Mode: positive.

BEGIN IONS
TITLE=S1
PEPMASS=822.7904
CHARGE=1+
57.034 21 C3H5O+
57.070 38 C4H9+
71.086 65 C5H11+
85.101 39 C6H13+
243.838 13
476.371 16
489.299 14
523.507 20 C34H67O3+
537.521 47 C35H69O3+
549.525 100 C36H69O3+
551.537 34 C36H71O3+
577.562 20
706.124 14
732.267 15
END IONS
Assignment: C52H104NO5+; most likely C52H100O5 as [M+NH4]+. No structure assigned. Class: Glycerolipids.

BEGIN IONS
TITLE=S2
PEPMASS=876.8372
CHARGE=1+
68.038 15
78.956 15
82.009 16
83.085 23 C6H11+
85.101 19 C6H13+
93.031 15
95.085 20 C7H11+
97.101 38 C7H13+
267.895 18
359.758 18
577.554 90 C38H73O3+
589.553 100 C39H73O3+
591.528 29
END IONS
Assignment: Ion formula probably C56H110NO5+.

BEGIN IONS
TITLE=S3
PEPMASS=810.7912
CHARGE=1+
57.034 8
57.070 15
71.086 19 C5H11+
85.101 14 C6H13+
113.132 2 C8H17+
150.156 2
239.236 3 C16H31O+
351.172 3
537.523 100 C35H69O3+
551.503 17
565.551 3
END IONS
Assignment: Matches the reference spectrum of TG O-48:0: C51H100O5, ion [M+NH4]+. Class: ether triacylglycerol. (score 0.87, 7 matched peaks).

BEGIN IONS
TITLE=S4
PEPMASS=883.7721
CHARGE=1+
136.917 5
432.251 5
450.515 5
466.452 5
599.498 8 C37H68NaO4+
883.769 100 C55H104NaO6+ (precursor)
END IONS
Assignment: Ion formula probably C55H104NaO6+.

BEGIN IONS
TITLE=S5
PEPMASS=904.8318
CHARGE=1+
67.053 2
67.059 2
69.069 2
71.085 2
81.070 4
83.085 3
85.101 2
95.085 5 C7H11+
97.101 4
109.101 4 C8H13+
111.116 2
121.101 2
123.117 2
135.116 2
137.131 1
149.131 1
239.236 2
247.241 2
265.252 7 C18H33O+
293.283 2
339.288 2
577.517 43 C37H69O4+
603.533 36 C39H71O4+
605.548 100 C39H73O4+
631.564 31 C41H75O4+
633.580 1
END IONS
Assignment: triacylglycerol; TG 54:2; C57H106O6; [M+NH4]+.

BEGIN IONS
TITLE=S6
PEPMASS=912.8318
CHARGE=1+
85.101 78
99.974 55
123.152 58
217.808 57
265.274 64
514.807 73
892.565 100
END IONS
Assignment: Not annotated.

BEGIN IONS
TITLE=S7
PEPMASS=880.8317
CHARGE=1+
71.085 4
81.070 2
83.086 3
85.101 3
95.085 5 C7H11+
97.101 3
109.101 3
111.117 1
123.117 2
137.132 1
239.237 3
267.268 3
291.798 1
431.851 1
551.502 8 C35H67O4+
579.533 100 C37H71O4+
593.551 2
607.564 47 C39H75O4+
635.593 1
END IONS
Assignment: [M+NH4]+ of TG 52:0, C55H106O6 (rule-based lipid annotation).

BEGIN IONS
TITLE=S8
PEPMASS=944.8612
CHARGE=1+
95.085 13 C7H11+
109.101 8 C8H13+
441.069 11
589.524 9
603.532 29 C39H71O4+
617.549 72 C40H73O4+
631.564 66 C41H75O4+
645.579 100 C42H77O4+
END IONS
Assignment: [M+NH4]+ of TG 57:3, C60H110O6 (rule-based lipid annotation).

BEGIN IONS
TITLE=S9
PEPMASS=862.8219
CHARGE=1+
67.054 3
69.070 14 C5H9+
71.085 13 C5H11+
81.070 9 C6H9+
83.085 22 C6H11+
85.101 10 C6H13+
95.085 9 C7H11+
97.101 26 C7H13+
99.117 1
109.101 7 C8H13+
111.116 15 C8H15+
121.101 2
123.116 5 C9H15+
125.132 5 C9H17+
135.116 2
137.132 3
149.132 1
151.148 1
163.148 1
165.164 1
177.164 1
239.236 2
265.252 2
289.287 3
307.298 7 C21H39O+
563.538 82 C37H71O3+
577.517 29 C37H69O4+
589.554 100 C39H73O3+
591.567 4
603.530 3
END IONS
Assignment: C55H108NO5+; most likely C55H104O5 as [M+NH4]+. No structure assigned. Class: Glycerolipids.

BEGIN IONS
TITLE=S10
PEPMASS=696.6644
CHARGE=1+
82.893 3
88.913 3
95.085 5 C7H11+
135.117 5 C10H15+
147.117 9 C11H15+
161.132 7 C12H17+
175.148 5 C13H19+
219.211 8 C16H27+
243.211 5 C18H27+
254.277 4
277.726 4
369.351 100 C27H45+
474.797 4
530.610 5
545.953 4
670.051 4
END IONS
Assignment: Fragments are those of a cholesteryl ester. Mass fits CE 20:1, C47H82O2, as [M+NH4]+.

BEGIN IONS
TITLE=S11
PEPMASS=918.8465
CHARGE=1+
67.054 2
67.059 2
69.070 3
71.085 2
81.070 4 C6H9+
83.085 5 C6H11+
85.101 2
95.085 8 C7H11+
97.101 6 C7H13+
109.101 5 C8H13+
111.116 3
121.100 3
123.117 2
135.117 3
137.132 2
149.132 2
212.114 2
239.236 2
247.243 2
265.251 7 C18H33O+
293.283 3
563.501 3
565.514 3
577.518 14 C37H69O4+
591.533 47 C38H71O4+
603.441 2
603.533 29 C39H71O4+
605.549 25 C39H73O4+
617.546 15 C40H73O4+
619.564 100 C40H75O4+
631.564 24 C41H75O4+
633.574 2
645.486 2
645.582 22 C42H77O4+
659.603 2
909.712 2
END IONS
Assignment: triacylglycerol; TG 55:2; C58H108O6; [M+NH4]+.

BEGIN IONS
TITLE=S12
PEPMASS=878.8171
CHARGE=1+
67.054 2
69.069 2
71.085 4 C5H11+
81.070 4
83.085 4 C6H11+
85.101 3
95.085 8 C7H11+
97.101 4 C7H13+
109.101 5 C8H13+
111.116 3
121.101 2
123.116 3
125.132 1
135.116 2
137.131 2
144.881 1
151.147 2
165.163 1
239.236 8 C16H31O+
247.241 2
265.252 6 C18H33O+
267.267 4
313.273 4
341.304 3
549.487 2
551.502 11 C35H67O4+
577.517 100 C37H69O4+
579.533 98 C37H71O4+
605.548 84 C39H73O4+
607.565 3
END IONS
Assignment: triacylglycerol; TG 52:1; C55H104O6; [M+NH4]+. Sum composition; the individual chains are not resolved.

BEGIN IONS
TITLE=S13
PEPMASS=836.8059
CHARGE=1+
69.070 4 C5H9+
69.948 2
71.085 32 C5H11+
81.070 2
83.085 5 C6H11+
85.101 26 C6H13+
95.085 3
97.101 6 C7H13+
99.117 5 C7H15+
111.117 2
113.133 3
225.125 2
225.259 2
292.344 2
379.241 2
509.743 2
537.523 45 C35H69O3+
549.485 7
551.503 7 C35H67O4+
563.538 100 C37H71O3+
563.609 2
565.556 11 C37H73O3+
577.516 18
579.529 2
591.565 3
753.784 2
END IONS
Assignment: C53H106NO5+; most likely C53H102O5 as [M+NH4]+. No structure assigned. Class: Glycerolipids.

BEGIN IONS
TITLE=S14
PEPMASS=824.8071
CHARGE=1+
71.085 29 C5H11+
81.069 2
83.085 2
85.101 23 C6H13+
93.867 1
95.085 3
99.117 3
113.132 5 C8H17+
137.883 1
139.146 1
170.890 2
239.237 2
476.232 2
537.525 39 C35H69O3+
551.541 100 C36H71O3+
565.516 13
579.570 3
659.970 2
667.343 2
END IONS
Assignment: C52H106NO5+; most likely C52H102O5 as [M+NH4]+. No structure assigned. Class: Glycerolipids.

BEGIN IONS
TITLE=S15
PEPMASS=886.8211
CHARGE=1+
71.085 50 C5H11+
85.101 48 C6H13+
102.050 14
148.001 15
232.032 21
274.068 16
287.236 32 C20H31O+
429.700 17
565.552 100 C37H73O3+
601.513 23
603.530 36 C39H71O4+
613.554 32 C41H73O3+
616.837 17
654.671 17 C42H88NO3+
END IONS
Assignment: C57H108NO5+; most likely C57H104O5 as [M+NH4]+. No structure assigned. Class: Glycerolipids.

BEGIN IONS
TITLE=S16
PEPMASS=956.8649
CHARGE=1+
176.815 10
511.824 13
545.081 13
545.162 14
603.531 31 C39H71O4+
657.581 100 C43H77O4+
896.489 14
END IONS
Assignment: [M+NH4]+ of TG 58:4, C61H110O6 (rule-based lipid annotation).

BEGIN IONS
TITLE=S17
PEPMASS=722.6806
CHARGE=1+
51.928 7
57.943 7
61.895 9
101.031 8
147.117 11 C11H15+
150.182 9
329.974 10
369.350 100 C27H45+
END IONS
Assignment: cholesteryl ester; CE 22:2; C49H84O2; [M+NH4]+.

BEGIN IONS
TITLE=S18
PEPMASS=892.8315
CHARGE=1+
65.947 2
65.950 2
67.054 2
69.070 2
71.086 5 C5H11+
74.096 2
81.070 7 C6H9+
83.085 5 C6H11+
85.101 4 C6H13+
95.085 9 C7H11+
97.101 5 C7H13+
109.101 7 C8H13+
111.117 3
121.101 2
123.117 3
135.117 3
137.133 2
149.133 1
151.148 1
239.237 3
247.242 1
253.253 2
265.252 3
267.269 4
551.504 2
563.502 3
565.518 12 C36H69O4+
577.518 22 C37H69O4+
579.534 25 C37H71O4+
591.434 2
591.533 100 C38H71O4+
593.549 58 C38H73O4+
605.548 58 C39H73O4+
607.566 10 C39H75O4+
619.563 48 C40H75O4+
633.580 3
END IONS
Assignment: Level 3: TG 53:1 | C56H106O6 | [M+NH4]+.

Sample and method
Species: Homo sapiens
MS platform: Thermo Q Exactive Orbitrap
Genotype: empty vector control
Material: prostate cancer cells
Strain: CWR22res
Extract: butanol-methanol 1:1
Sample: chromatography: Reversed phase; Acquity CSH C18 (100 x 2.1mm, 1.7um); condition: CWR22res_EV
Data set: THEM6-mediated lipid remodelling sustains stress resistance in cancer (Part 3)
